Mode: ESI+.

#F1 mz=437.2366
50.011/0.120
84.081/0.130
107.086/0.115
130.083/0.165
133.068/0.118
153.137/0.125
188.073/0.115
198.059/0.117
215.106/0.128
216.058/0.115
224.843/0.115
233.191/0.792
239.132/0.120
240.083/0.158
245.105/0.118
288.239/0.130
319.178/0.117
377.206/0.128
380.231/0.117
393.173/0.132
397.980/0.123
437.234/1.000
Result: Level 4: C22H33FN4O2S | [M+H]+. tR 5.4 min.
Peak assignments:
84.081: C5H10N+
133.068: C6H13OS+
153.137: C9H17N2+
188.073: C8H14NO2S+
198.059: C9H12NO2S+
215.106: C14H15O2+
377.206: C21H30FN2OS+ loss of CH4N2O
393.173: C19H26FN4O2S+ loss of C3H8
437.234: precursor

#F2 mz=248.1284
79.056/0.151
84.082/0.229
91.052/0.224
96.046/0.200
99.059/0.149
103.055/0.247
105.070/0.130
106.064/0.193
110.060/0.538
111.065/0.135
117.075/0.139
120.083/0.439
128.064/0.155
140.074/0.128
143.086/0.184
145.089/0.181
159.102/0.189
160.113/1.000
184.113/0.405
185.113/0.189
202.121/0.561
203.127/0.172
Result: Ion formula C14H18NO3+; adduct and structure open. tR 4.5 min.
Peak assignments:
84.082: C5H10N+
96.046: C5H6NO+
103.055: C8H7+
105.070: C8H9+
106.064: C7H8N+
110.060: C6H8NO+
120.083: C8H10N+
143.086: C11H11+
159.102: C8H15O3+ loss of C6H3N
160.113: C11H14N+ loss of C3H4O3
184.113: C13H14N+ loss of CH2O2 + H2O
202.121: C13H16NO+ loss of CH2O2

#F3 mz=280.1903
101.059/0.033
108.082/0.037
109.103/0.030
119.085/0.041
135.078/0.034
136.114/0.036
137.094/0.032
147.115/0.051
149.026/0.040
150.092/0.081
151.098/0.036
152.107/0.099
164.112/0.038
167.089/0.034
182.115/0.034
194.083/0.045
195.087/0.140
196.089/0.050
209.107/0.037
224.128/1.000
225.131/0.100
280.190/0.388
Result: Likely formula C16H25NO3 ([M+H]+, ion C16H26NO3+). tR 6.6 min.
Peak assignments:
119.085: C9H11+
150.092: C9H12NO+
152.107: C9H14NO+
194.083: C10H12NO3+ loss of C6H14
224.128: C12H18NO3+ loss of C4H8
280.190: precursor

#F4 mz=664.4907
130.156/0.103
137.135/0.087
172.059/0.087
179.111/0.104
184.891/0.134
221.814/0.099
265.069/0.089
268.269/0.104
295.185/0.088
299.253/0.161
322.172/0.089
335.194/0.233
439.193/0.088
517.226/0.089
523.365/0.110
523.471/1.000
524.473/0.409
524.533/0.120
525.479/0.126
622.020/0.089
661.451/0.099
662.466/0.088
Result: PE 30:0, C35H70NO8P, [M+H]+; phosphatidylethanolamine by its class-specific fragments. Sum composition; the individual chains are not resolved. tR 9.4 min.
Peak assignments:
172.059: C7H10NO4+
523.471: C33H63O4+

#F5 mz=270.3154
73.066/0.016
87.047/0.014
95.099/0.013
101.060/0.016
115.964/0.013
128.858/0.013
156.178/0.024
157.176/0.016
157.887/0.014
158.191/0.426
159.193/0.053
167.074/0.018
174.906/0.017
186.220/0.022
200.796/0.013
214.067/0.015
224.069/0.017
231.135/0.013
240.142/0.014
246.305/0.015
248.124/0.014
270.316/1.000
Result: Ion formula C18H40N+; adduct and structure open. Likely class: Organonitrogen compounds. tR 6.2 min.
Peak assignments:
158.191: C10H24N+
186.220: C12H28N+ loss of C6H12
270.316: precursor

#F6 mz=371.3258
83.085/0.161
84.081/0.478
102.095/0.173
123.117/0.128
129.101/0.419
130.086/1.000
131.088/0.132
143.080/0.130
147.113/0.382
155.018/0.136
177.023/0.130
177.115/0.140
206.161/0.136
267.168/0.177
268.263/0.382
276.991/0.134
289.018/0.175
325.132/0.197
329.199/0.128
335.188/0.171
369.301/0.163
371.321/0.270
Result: Ion formula C21H43N2O3+; adduct and structure open. tR 5.9 min.
Peak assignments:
83.085: C6H11+
84.081: C5H10N+
123.117: C9H15+
129.101: C6H13N2O+
130.086: C6H12NO2+
143.080: C6H11N2O2+
147.113: C6H15N2O2+
268.263: C17H34NO+

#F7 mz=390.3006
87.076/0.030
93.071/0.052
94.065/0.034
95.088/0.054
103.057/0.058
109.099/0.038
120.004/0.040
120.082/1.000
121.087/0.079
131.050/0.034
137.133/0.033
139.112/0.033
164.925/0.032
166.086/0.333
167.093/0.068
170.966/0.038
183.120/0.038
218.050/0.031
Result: Tentative: Phe-C15:0 (C24H39NO3, [M+H]+), C(CCC)CCCCCCCCCCC(=O)NC(Cc1ccccc1)C(=O)O, or a close isomer. Branching and double-bond position are not determined by this spectrum. tR 8.1 min.
Peak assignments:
120.082: C8H10N+
131.050: C9H7O+
166.086: C9H12NO2+

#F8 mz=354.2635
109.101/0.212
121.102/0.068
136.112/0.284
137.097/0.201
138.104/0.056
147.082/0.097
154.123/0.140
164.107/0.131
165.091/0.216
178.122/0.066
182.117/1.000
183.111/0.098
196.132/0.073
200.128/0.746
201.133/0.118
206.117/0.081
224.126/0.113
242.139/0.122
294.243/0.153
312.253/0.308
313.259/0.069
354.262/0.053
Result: Ion formula C20H36NO4+; adduct and structure open. tR 6.8 min.
Peak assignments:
109.101: C8H13+
121.102: C9H13+
136.112: C9H14N+
137.097: C9H13O+
147.082: C10H11O+
154.123: C9H16NO+
164.107: C10H14NO+
165.091: C10H13O2+
178.122: C11H16NO+
182.117: C10H16NO2+
196.132: C11H18NO2+
200.128: C10H18NO3+
224.126: C12H18NO3+
242.139: C12H20NO4+
294.243: C18H32NO2+ loss of C2H4O2
312.253: C18H34NO3+ loss of C2H2O
354.262: precursor

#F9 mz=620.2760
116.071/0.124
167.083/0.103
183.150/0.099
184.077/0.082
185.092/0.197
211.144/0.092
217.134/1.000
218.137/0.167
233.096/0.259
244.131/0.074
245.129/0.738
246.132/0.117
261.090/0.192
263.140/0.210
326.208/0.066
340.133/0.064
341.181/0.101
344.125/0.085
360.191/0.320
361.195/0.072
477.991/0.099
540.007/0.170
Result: Likely formula C29H41N5O8S ([M+H]+, ion C29H42N5O8S+). Likely class: Polypeptides. tR 3.7 min.
Peak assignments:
116.071: C5H10NO2+
167.083: C8H11N2O2+
183.150: C10H19N2O+
185.092: C8H13N2O3+
211.144: C11H19N2O2+
217.134: C13H17N2O+
245.129: C14H17N2O2+
Possible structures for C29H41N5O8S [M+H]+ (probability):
CSCCC(NC(=O)C(N)CCC(=O)O)C(=O)N1CCCC1C(=O)NC(Cc1ccccc1)C(=O)N1CCCC1C(=O)O (in silico): 0.23
none of these: 0.77

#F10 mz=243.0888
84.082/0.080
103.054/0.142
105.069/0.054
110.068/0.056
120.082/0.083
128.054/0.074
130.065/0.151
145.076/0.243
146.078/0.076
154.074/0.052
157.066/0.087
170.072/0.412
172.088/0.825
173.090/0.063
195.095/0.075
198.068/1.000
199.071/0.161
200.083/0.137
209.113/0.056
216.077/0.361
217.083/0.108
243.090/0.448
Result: [M+H]+ of C12H10N4O2. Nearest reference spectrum lumichrome, Cc1cc2nc3[nH]c(=O)[nH]c(=O)c3nc2cc1C; the fit is partial, so an isomer is as likely. Class: Organoheterocyclic compounds > Pteridines and derivatives. tR 3.7 min.
Peak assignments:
103.054: C8H7+
130.065: C9H8N+
145.076: C9H9N2+ loss of C3H2N2O2
170.072: C10H8N3+ loss of C2H3NO2
172.088: C10H10N3+ loss of C2HNO2
198.068: C11H8N3O+ loss of CH3NO
200.083: C11H10N3O+ loss of HNCO
216.077: C11H10N3O2+ loss of HCN
243.090: precursor

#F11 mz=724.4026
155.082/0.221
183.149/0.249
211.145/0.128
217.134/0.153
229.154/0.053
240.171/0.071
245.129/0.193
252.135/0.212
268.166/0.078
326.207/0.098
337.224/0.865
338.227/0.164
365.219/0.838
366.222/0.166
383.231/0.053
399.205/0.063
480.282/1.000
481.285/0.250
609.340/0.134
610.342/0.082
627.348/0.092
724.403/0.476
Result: Likely formula C37H53N7O8 ([M+H]+, ion C37H54N7O8+). Likely class: Polypeptides. tR 3.7 min.
Peak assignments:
155.082: C7H11N2O2+
183.149: C10H19N2O+
211.145: C11H19N2O2+
217.134: C13H17N2O+
229.154: C11H21N2O3+
240.171: C12H22N3O2+
245.129: C14H17N2O2+
252.135: C12H18N3O3+
268.166: C13H22N3O3+
627.348: C32H47N6O7+ loss of C5H7NO
724.403: precursor
Possible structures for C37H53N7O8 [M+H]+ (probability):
CCC(C)C(NC(=O)C1CCCN1C(=O)CNC(=O)C1CCCN1C(=O)C(Cc1ccccc1)NC(=O)C1CCCN1)C(=O)N1CCCC1C(=O)O (in silico): 0.15
CC(C)CC(NC(=O)C1CCCN1C(=O)CNC(=O)C1CCCN1C(=O)C(Cc1ccccc1)NC(=O)C1CCCN1)C(=O)N1CCCC1C(=O)O (in silico): 0.03
none of these: 0.82

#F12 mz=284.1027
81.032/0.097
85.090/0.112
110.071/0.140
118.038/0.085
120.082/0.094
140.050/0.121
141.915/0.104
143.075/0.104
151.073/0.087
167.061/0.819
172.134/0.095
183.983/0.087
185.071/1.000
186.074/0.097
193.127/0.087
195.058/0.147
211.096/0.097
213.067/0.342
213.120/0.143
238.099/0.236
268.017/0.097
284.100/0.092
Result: Likely formula C15H13N3O3 ([M+H]+, ion C15H14N3O3+). Likely class: Indoles and derivatives. tR 5.0 min.
Peak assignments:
110.071: C5H8N3+
118.038: C6H4N3+
120.082: C8H10N+
140.050: C10H6N+
167.061: C11H7N2+
185.071: C11H9N2O+ loss of C4H5NO2
195.058: C12H7N2O+ loss of C3H7NO2
213.067: C12H9N2O2+ loss of C3H5NO
238.099: C14H12N3O+ loss of CH2O2
284.100: precursor
Possible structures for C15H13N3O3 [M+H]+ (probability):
2-(9H-pyrido[3,4-b]indole-3-carbonylamino)propanoic acid, CC(NC(=O)c1cc2c(cn1)[nH]c1ccccc12)C(=O)O: 0.48
methyl 2-(9H-pyrido[3,4-b]indole-3-carbonylamino)acetate, COC(=O)CNC(=O)c1cc2c(cn1)[nH]c1ccccc12: 0.05
none of these: 0.47

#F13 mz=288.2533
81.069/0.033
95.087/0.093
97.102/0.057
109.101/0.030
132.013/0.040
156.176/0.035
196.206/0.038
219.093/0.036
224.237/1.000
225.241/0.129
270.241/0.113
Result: Likely formula C16H33NO3 ([M+H]+, ion C16H34NO3+). tR 5.3 min.
Peak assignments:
95.087: C7H11+
97.102: C7H13+
224.237: C15H30N+ loss of CH2O2 + H2O
270.241: C16H32NO2+ loss of H2O
Possible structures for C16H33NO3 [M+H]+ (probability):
CCCCCCCCCCCCCC(O)C(N)C(=O)O (in silico): 0.08
NC(CCCCCCCCCCCCCCO)C(=O)O (in silico): 0.05
none of these: 0.87

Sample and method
Source given for the study: environmental samples
Instrument: maXis
Study design: Bacteria isolated from several cave sites were profiled by untargeted LC-MS/MS metabolomics. Samples were run on multi-well plates together with blank and wash runs.
Preparation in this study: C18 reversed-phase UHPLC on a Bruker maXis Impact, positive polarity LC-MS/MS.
This injection: setting: cave; material: bacterial isolate
Project: Cave Bacteria Metabolic Profiling
Accession: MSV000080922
